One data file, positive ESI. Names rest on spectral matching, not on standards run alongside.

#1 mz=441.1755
'121.0655': 15.5 <C8H9O+>, '135.0801': 38.1 <C9H11O+>, '149.0964': 15.1 <C10H13O+>, '163.0751': 31.2 <C10H11O2+>, '173.0953': 16.6 <C12H13O+>, '173.1319': 37.9 <C13H17+>, '187.1111': 78.5 <C13H15O+>, '191.0704': 19.1 <C11H11O3+>, '201.1271': 92.6 <C14H17O+>, '205.1222': 33.1 <C13H17O2+>, '219.1375': 24.7 <C14H19O2+>, '229.1223': 100.0 <C15H17O2+>, '247.1333': 92.7 <C15H19O3+>, '248.1372': 16.0
Result: Likely formula C21H28O10 ([M+H]+, ion C21H29O10+). Eluted at 197 s.

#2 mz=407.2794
'145.1004': 21.1 <C11H13+>, '157.1013': 18.2 <C12H13+>, '171.1165': 19.2 <C13H15+>, '199.1475': 18.7 <C15H19+>, '213.1630': 50.5 <C16H21+>, '225.1618': 21.0, '243.1373': 62.0, '245.1540': 18.9 <C16H21O2+>, '307.2416': 72.0 <C23H31+>, '325.2555': 20.0, '335.2371': 41.5 <C24H31O+ (loss of H8O4)>, '353.2469': 100.0 <C24H33O2+ (loss of 3 H2O)>, '354.2539': 36.9, '405.2655': 33.2
Result: Formula C24H38O5, ion [M+H]+. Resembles 3-alpha-7-beta-12-keto (CC(CCC(=O)O)C1CCC2C3C(O)CC4CC(O)CCC4(C)C3CC(=O)C12C) but not peak for peak; possibly an isomer. Eluted at 291 s.

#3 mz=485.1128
'89.0591': 2.3, '133.0868': 2.1, '223.0632': 2.7 <C12H9FN2Na+>, '225.0476': 4.2, '227.0437': 2.7, '283.0524': 3.3, '301.0599': 4.4, '485.1111': 100.0 <C23H21F3N2NaO3S+ precursor>
Result: Ion formula C23H21F3N2NaO3S+; adduct and structure open. Another ion of the same compound would help confirm this. Eluted at 456 s.

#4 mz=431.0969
'123.0437': 8.5 <C7H7O2+>, '163.0384': 7.3 <C9H7O3+>, '199.0740': 2.2, '255.0653': 100.0 <C15H11O4+>, '256.0685': 18.6, '257.0797': 19.1 <C15H13O4+>, '258.0842': 2.6
Result: Likely formula C21H18O10 ([M+H]+, ion C21H19O10+). Likely class: Isoflavonoids. Eluted at 176 s.
Chance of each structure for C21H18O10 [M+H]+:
daidzein-7-o-glucuronide, O=C(O)C1OC(Oc2ccc3c(=O)c(-c4ccc(O)cc4)coc3c2)C(O)C(O)C1O: 45%
Daidzein 4'-O-glucuronide, O=C(O)C1OC(Oc2ccc(-c3coc4cc(O)ccc4c3=O)cc2)C(O)C(O)C1O: 5%
not listed: 50%

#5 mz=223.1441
'81.0571': 7.3, '91.0534': 6.1 <C7H7+>, '93.0561': 13.9 <C6H7N+•>, '108.0680': 43.3 <C6H8N2+•>, '109.0757': 36.7 <C6H9N2+>, '120.0696': 15.3, '121.0746': 14.2, '125.0483': 11.9, '133.0762': 17.1 <C8H9N2+ (loss of C4H10O2)>, '134.0809': 11.8, '135.0905': 45.3 <C8H11N2+ (loss of C4H8O2)>, '177.1381': 76.5 <C11H17N2+ (loss of CH2O2)>, '178.1441': 10.8, '223.1441': 100.0 <C12H19N2O2+ precursor>
Result: Ion formula C12H19N2O2+; adduct and structure open. Eluted at 173 s.

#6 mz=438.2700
'111.1168': 14.6 <C8H15+>, '121.1019': 21.5 <C9H13+>, '125.0956': 18.1 <C8H13O+>, '135.1161': 33.6 <C10H15+>, '139.1129': 20.6, '141.0184': 100.0 <C6H5O4+>, '149.1323': 25.5 <C11H17+>, '153.1277': 27.8 <C10H17O+>, '191.1796': 97.9 <C14H23+>, '192.1816': 22.8, '209.1903': 92.0 <C14H25O+>, '210.1936': 17.9, '227.2009': 77.8 <C14H27O2+>, '379.1709': 18.7
Result: Likely formula C20H36O9 ([M+NH4]+, ion C20H40NO9+). Eluted at 298 s.

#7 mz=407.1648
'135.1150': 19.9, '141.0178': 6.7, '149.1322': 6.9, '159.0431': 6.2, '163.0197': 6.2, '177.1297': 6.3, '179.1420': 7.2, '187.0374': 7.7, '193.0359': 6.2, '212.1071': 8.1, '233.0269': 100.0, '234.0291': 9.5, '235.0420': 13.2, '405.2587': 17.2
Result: Not annotated. Eluted at 225 s.

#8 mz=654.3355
'147.1145': 3.2, '295.1085': 4.3, '337.0244': 11.8, '393.0868': 22.6 <C19H18N2NaO4S+>, '394.0902': 3.3, '469.1272': 4.3, '525.1783': 23.3, '526.1869': 12.3 <C29H31N2NaO4S+•>, '581.2434': 100.0 <C33H38N2NaO4S+ (loss of C4H11N)>, '582.2449': 29.3, '583.2521': 9.8, '637.3073': 63.4 <C37H46N2NaO4S+ (loss of NH3)>, '638.3128': 24.8, '639.3130': 3.1
Result: Formula only (level 4): C37H49N3O4S, [M+Na]+. Eluted at 488 s.

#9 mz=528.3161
'141.0175': 4.8 <C6H5O4+>, '147.1181': 3.6, '161.1319': 3.5, '203.1433': 4.7 <C14H19O+>, '217.1588': 3.9, '255.2112': 7.2 <C19H27+>, '257.2278': 9.4, '271.2434': 5.5, '281.2254': 31.2 <C21H29+>, '282.2299': 6.1, '299.2370': 100.0 <C21H31O+>, '300.2411': 23.5, '317.2487': 17.2, '318.2502': 4.4
Result: Likely formula C27H42O9 ([M+NH4]+, ion C27H46NO9+). Likely class: Steroids and steroid derivatives. Eluted at 294 s.

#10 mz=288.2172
'85.0286': 100.0 <C4H5O2+>, '88.0385': 3.6, '109.1010': 7.5 <C8H13+>, '117.0712': 3.4, '119.0858': 3.1, '120.0805': 6.5 <C8H10N+>, '144.0811': 18.5 <C10H10N+>, '144.1028': 30.4, '147.1160': 3.3, '157.1009': 3.8, '183.0816': 12.6, '184.0826': 5.0, '229.1451': 15.4, '288.2178': 15.0 <C15H30NO4+ precursor>
Result: Ion formula C15H30NO4+; adduct and structure open. Likely class: Fatty Acyls. Eluted at 226 s.

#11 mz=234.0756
'109.0619': 4.1, '160.0744': 20.0, '188.0699': 100.0 <C11H10NO2+ (loss of CH2O2)>, '189.0748': 8.8, '216.0649': 12.6 <C12H10NO3+ (loss of H2O)>
Result: Likely formula C12H11NO4 ([M+H]+, ion C12H12NO4+). Eluted at 76 s.

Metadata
Organism or sample type: Homo sapiens
Instrument: maXis
Material: urine
Treatment: storage in freezer for 3 months
Study: Urine Storage Study 5.16.22
Tags: Human, Urine, Metabolomics, Storage Study
Accession: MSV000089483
